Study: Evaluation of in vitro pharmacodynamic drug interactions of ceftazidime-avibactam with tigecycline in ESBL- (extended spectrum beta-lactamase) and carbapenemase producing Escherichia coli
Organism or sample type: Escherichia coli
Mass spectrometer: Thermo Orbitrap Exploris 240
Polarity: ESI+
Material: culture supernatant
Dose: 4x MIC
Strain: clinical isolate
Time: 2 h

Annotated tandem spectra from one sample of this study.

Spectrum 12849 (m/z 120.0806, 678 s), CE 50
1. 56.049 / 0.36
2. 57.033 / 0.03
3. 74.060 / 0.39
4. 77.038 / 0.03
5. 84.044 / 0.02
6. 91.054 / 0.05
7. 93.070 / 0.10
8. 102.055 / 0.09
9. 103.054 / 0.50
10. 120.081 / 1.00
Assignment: Ion formula C8H10N+; adduct and structure open. Possibly formed in the source. Estimated probability 1.00.
Assigned peaks: m/z 56.049 C3H6N+ (C5H4 lost); m/z 77.038 C6H5+ (C2H5N lost); m/z 91.054 C7H7+ (CH3N lost); m/z 93.070 C7H9+ (HCN lost); m/z 103.054 C8H7+ (NH3 lost); m/z 120.081 C8H10N+ precursor

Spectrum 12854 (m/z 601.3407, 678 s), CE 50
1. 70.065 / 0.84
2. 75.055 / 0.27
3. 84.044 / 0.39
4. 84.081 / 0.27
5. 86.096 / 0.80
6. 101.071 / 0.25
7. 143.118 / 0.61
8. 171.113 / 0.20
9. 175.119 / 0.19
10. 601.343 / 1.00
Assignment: Likely formula C24H44N10O8 ([M+H]+, ion C24H45N10O8+). Estimated probability 0.97.
Assigned peaks: m/z 70.065 C4H8N+; m/z 75.055 C2H7N2O+; m/z 84.044 C4H6NO+; m/z 84.081 C5H10N+; m/z 86.096 C5H12N+; m/z 101.071 C4H9N2O+; m/z 143.118 C7H15N2O+; m/z 171.113 C8H15N2O2+; m/z 175.119 C6H15N4O2+; m/z 601.343 C24H45N10O8+ precursor

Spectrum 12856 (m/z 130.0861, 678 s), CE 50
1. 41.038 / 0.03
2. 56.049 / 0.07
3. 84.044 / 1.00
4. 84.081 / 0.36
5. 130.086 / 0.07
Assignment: Likely formula C6H11NO2 ([M+H]+, ion C6H12NO2+). Likely class: Carboxylic acids and derivatives. Estimated probability 0.97.
Candidates for C6H11NO2 [M+H]+, with the chance of each: 0.34 Pipecolic acid, O=C(O)C1CCCCN1; 0.66 none of these
Assigned peaks: m/z 56.049 C3H6N+ (C3H6O2 lost); m/z 84.044 C4H6NO+ (C2H6O lost); m/z 84.081 C5H10N+ (CH2O2 lost); m/z 130.086 C6H12NO2+ precursor

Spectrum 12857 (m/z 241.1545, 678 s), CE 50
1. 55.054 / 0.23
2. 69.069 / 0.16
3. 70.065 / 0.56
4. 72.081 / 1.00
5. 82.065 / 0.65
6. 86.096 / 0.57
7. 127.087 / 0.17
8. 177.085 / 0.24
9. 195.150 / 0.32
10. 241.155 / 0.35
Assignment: Ion formula C12H21N2O3+; adduct and structure open. Estimated probability 1.00.
Assigned peaks: m/z 55.054 C4H7+; m/z 69.069 C5H9+; m/z 70.065 C4H8N+; m/z 72.081 C4H10N+; m/z 82.065 C5H8N+; m/z 86.096 C5H12N+; m/z 127.087 C6H11N2O+; m/z 195.150 C11H19N2O+ (CH2O2 lost); m/z 241.155 C12H21N2O3+ precursor

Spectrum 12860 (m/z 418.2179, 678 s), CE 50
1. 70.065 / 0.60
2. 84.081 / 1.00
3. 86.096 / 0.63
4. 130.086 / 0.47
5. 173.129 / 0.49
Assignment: Best formula C18H31N3O8 as [M+H]+; not identified further.
Assigned peaks: m/z 70.065 C4H8N+; m/z 84.081 C5H10N+; m/z 86.096 C5H12N+; m/z 130.086 C6H12NO2+; m/z 173.129 C8H17N2O2+

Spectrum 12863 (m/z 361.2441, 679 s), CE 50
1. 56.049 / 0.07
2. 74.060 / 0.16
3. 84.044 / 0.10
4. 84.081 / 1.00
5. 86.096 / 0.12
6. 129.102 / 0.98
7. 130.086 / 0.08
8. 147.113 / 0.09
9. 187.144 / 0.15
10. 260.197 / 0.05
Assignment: Likely formula C16H32N4O5 ([M+H]+, ion C16H33N4O5+). Likely class: Polypeptides. Estimated probability 1.00.
Candidates for C16H32N4O5 [M+H]+, with the chance of each: 0.27 Thr-Lys-Leu, CC(C)CC(NC(=O)C(CCCCN)NC(=O)C(N)C(C)O)C(=O)O; 0.05 Thr-Lys-Ile, CCC(C)C(NC(=O)C(CCCCN)NC(=O)C(N)C(C)O)C(=O)O; 0.68 none of these
Assigned peaks: m/z 56.049 C3H6N+; m/z 74.060 C3H8NO+; m/z 84.044 C4H6NO+; m/z 84.081 C5H10N+; m/z 86.096 C5H12N+; m/z 129.102 C6H13N2O+; m/z 130.086 C6H12NO2+; m/z 147.113 C6H15N2O2+; m/z 187.144 C9H19N2O2+; m/z 260.197 C12H26N3O3+

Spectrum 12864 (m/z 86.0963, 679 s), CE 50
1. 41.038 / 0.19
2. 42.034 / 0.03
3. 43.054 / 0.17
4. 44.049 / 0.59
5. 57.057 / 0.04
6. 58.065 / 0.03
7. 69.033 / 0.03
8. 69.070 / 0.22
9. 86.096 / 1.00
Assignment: Ion formula C5H12N+; adduct and structure open. Possibly formed in the source. Estimated probability 1.00.
Assigned peaks: m/z 41.038 C3H5+ (C2H7N lost); m/z 42.034 C2H4N+ (C3H8 lost); m/z 43.054 C3H7+ (C2H5N lost); m/z 44.049 C2H6N+ (C3H6 lost); m/z 58.065 C3H8N+ (C2H4 lost); m/z 69.070 C5H9+ (NH3 lost); m/z 86.096 C5H12N+ precursor

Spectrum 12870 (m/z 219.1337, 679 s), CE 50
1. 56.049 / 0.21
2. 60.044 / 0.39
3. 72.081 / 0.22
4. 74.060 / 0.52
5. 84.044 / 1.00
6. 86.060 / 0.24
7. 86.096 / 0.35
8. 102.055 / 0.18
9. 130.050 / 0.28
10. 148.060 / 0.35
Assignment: Likely formula C9H18N2O4 ([M+H]+, ion C9H19N2O4+). Likely class: Carboxylic acids and derivatives. Estimated probability 0.96.
Assigned peaks: m/z 56.049 C3H6N+; m/z 60.044 C2H6NO+; m/z 72.081 C4H10N+; m/z 74.060 C3H8NO+; m/z 84.044 C4H6NO+; m/z 86.060 C4H8NO+; m/z 86.096 C5H12N+; m/z 102.055 C4H8NO2+; m/z 130.050 C5H8NO3+ (C4H11NO lost); m/z 148.060 C5H10NO4+ (C4H9N lost)

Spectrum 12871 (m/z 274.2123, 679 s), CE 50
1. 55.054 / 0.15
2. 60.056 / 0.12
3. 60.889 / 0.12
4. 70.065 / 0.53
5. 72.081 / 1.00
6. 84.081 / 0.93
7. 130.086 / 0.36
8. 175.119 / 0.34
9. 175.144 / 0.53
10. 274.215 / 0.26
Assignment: Likely formula C13H27N3O3 ([M+H]+, ion C13H28N3O3+). Estimated probability 0.96.
Candidates for C13H27N3O3 [M+H]+, with the chance of each: 0.19 CC(C)C(N)C(=O)NC(CCCCN(C)C)C(=O)O (in silico); 0.81 none of these
Assigned peaks: m/z 55.054 C4H7+; m/z 70.065 C4H8N+; m/z 72.081 C4H10N+; m/z 84.081 C5H10N+; m/z 130.086 C6H12NO2+; m/z 175.144 C8H19N2O2+ (C5H9NO lost); m/z 274.215 C13H28N3O3+ precursor

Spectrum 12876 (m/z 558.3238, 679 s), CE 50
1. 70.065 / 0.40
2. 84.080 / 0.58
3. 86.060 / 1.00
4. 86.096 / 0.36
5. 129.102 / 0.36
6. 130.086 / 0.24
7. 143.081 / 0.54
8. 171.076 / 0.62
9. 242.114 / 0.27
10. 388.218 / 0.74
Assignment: Likely formula C24H43N7O8 ([M+H]+, ion C24H44N7O8+). Likely class: Carboxylic acids and derivatives. Estimated probability 0.98.
Assigned peaks: m/z 70.065 C4H8N+; m/z 84.080 C5H10N+; m/z 86.060 C4H8NO+; m/z 86.096 C5H12N+; m/z 129.102 C6H13N2O+; m/z 130.086 C6H12NO2+; m/z 143.081 C6H11N2O2+; m/z 171.076 C7H11N2O3+; m/z 388.218 C16H30N5O6+

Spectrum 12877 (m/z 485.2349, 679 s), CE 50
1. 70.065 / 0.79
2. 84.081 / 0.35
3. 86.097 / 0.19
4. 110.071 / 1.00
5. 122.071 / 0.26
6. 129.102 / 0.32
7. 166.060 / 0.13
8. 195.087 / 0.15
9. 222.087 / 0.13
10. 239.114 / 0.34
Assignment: Ion formula C20H33N6O8+; adduct and structure open. Estimated probability 0.99.
Assigned peaks: m/z 70.065 C4H8N+; m/z 84.081 C5H10N+; m/z 86.097 C5H12N+; m/z 110.071 C5H8N3+; m/z 122.071 C6H8N3+; m/z 129.102 C6H13N2O+; m/z 166.060 C7H8N3O2+; m/z 195.087 C8H11N4O2+; m/z 222.087 C10H12N3O3+; m/z 239.114 C10H15N4O3+

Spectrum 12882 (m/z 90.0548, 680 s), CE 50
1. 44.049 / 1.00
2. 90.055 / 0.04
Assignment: Likely formula C3H7NO2 ([M+H]+, ion C3H8NO2+). Estimated probability 0.99.
Candidates for C3H7NO2 [M+H]+, with the chance of each: 0.26 Alanine, CC(N)C(=O)O; 0.13 Sarcosine, CNCC(=O)O; 0.61 none of these
Assigned peaks: m/z 44.049 C2H6N+ (CH2O2 lost); m/z 90.055 C3H8NO2+ precursor

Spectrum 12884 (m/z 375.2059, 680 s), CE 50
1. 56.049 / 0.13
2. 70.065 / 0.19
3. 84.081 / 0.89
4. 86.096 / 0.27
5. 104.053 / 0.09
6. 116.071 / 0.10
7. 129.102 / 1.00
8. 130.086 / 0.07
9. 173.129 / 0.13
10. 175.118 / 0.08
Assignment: Likely formula C16H30N4O4S ([M+H]+, ion C16H31N4O4S+). Estimated probability 0.99.
Candidates for C16H30N4O4S [M+H]+, with the chance of each: 0.43 Met-Lys-Pro, CSCCC(N)C(=O)NC(CCCCN)C(=O)N1CCCC1C(=O)O; 0.57 none of these
Assigned peaks: m/z 56.049 C3H6N+; m/z 70.065 C4H8N+; m/z 84.081 C5H10N+; m/z 86.096 C5H12N+; m/z 104.053 C4H10NS+; m/z 116.071 C5H10NO2+; m/z 129.102 C6H13N2O+; m/z 130.086 C6H12NO2+; m/z 173.129 C8H17N2O2+; m/z 175.118 C6H15N4O2+

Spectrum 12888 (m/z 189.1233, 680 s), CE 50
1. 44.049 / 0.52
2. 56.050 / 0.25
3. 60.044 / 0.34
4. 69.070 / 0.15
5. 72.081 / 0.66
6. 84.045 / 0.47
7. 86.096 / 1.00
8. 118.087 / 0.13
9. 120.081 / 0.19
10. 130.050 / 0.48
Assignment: Ion formula C8H17N2O3+; adduct and structure open. Likely class: Carboxylic acids and derivatives. Possibly formed in the source. Estimated probability 1.00.
Assigned peaks: m/z 44.049 C2H6N+; m/z 56.050 C3H6N+; m/z 60.044 C2H6NO+; m/z 69.070 C5H9+; m/z 72.081 C4H10N+; m/z 84.045 C4H6NO+; m/z 86.096 C5H12N+; m/z 118.087 C5H12NO2+ (C3H5NO lost); m/z 130.050 C5H8NO3+ (C3H9N lost)

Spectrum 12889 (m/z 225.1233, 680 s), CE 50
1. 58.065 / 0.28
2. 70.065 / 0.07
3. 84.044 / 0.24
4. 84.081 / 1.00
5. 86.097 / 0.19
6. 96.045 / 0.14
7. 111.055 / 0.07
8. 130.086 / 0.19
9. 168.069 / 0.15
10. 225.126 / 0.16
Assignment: Ion formula C11H17N2O3+; adduct and structure open. Possibly formed in the source. Estimated probability 0.99.
Assigned peaks: m/z 58.065 C3H8N+; m/z 70.065 C4H8N+; m/z 84.044 C4H6NO+; m/z 84.081 C5H10N+; m/z 86.097 C5H12N+; m/z 96.045 C5H6NO+; m/z 111.055 C5H7N2O+; m/z 130.086 C6H12NO2+ (C5H5NO lost); m/z 225.126 C11H17N2O3+ precursor

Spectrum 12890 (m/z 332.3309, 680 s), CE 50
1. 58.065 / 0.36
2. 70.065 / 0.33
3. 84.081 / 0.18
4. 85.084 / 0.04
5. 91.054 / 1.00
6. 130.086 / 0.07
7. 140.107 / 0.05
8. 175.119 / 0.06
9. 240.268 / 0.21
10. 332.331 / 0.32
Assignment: Ion formula C23H42N+; adduct and structure open. Estimated probability 1.00.
Assigned peaks: m/z 58.065 C3H8N+; m/z 70.065 C4H8N+; m/z 84.081 C5H10N+; m/z 91.054 C7H7+; m/z 240.268 C16H34N+ (C7H8 lost); m/z 332.331 C23H42N+ precursor

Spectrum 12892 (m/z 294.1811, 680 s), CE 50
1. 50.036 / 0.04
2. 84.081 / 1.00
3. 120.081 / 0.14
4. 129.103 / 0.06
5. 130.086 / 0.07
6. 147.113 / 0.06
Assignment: Likely formula C15H23N3O3 ([M+H]+, ion C15H24N3O3+). Estimated probability 0.99.
Candidates for C15H23N3O3 [M+H]+, with the chance of each: 0.53 Lysylphenylalanine, NCCCCC(N)C(=O)NC(Cc1ccccc1)C(=O)O; 0.06 phenylalanyllysine, NCCCCC(NC(=O)C(N)Cc1ccccc1)C(=O)O; 0.41 none of these
Assigned peaks: m/z 84.081 C5H10N+; m/z 120.081 C8H10N+; m/z 129.103 C6H13N2O+; m/z 130.086 C6H12NO2+; m/z 147.113 C6H15N2O2+

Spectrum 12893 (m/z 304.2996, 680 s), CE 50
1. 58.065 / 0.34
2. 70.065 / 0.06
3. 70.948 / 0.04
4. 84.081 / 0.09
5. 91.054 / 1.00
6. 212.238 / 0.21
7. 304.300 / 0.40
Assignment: Ion formula C21H38N+; adduct and structure open. Estimated probability 1.00.
Assigned peaks: m/z 58.065 C3H8N+; m/z 70.065 C4H8N+; m/z 84.081 C5H10N+; m/z 91.054 C7H7+; m/z 212.238 C14H30N+ (C7H8 lost); m/z 304.300 C21H38N+ precursor

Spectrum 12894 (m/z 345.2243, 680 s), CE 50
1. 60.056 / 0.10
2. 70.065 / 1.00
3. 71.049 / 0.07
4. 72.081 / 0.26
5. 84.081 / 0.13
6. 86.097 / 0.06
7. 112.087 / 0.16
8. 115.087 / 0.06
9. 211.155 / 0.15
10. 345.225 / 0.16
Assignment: Likely formula C14H28N6O4 ([M+H]+, ion C14H29N6O4+). Likely class: Polypeptides. Estimated probability 0.99.
Candidates for C14H28N6O4 [M+H]+, with the chance of each: 0.49 Arg-Val-Ala, CC(NC(=O)C(NC(=O)C(N)CCCN=C(N)N)C(C)C)C(=O)O; 0.51 none of these
Assigned peaks: m/z 70.065 C4H8N+; m/z 71.049 C4H7O+; m/z 72.081 C4H10N+; m/z 84.081 C5H10N+; m/z 86.097 C5H12N+; m/z 112.087 C5H10N3+; m/z 115.087 C5H11N2O+; m/z 211.155 C10H19N4O+; m/z 345.225 C14H29N6O4+ precursor

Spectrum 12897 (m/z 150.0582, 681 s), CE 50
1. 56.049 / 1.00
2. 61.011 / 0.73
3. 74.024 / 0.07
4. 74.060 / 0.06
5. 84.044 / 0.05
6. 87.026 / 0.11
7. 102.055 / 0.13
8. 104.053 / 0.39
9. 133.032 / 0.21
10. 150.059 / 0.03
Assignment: [M+H]+ of Methionine (C5H11NO2S); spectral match. CSCCC(N)C(=O)O.
Assigned peaks: m/z 56.049 C3H6N+ (C2H6O2S lost); m/z 61.011 C2H5S+ (C3H7NO2 lost); m/z 74.024 C2H4NO2+ (C3H8S lost); m/z 74.060 C3H8NO+ (C2H4OS lost); m/z 84.044 C4H6NO+ (CH6OS lost); m/z 87.026 C4H7S+ (CH5NO2 lost); m/z 102.055 C4H8NO2+ (CH4S lost); m/z 104.053 C4H10NS+ (CH2O2 lost); m/z 133.032 C5H9O2S+ (NH3 lost); m/z 150.059 C5H12NO2S+ precursor
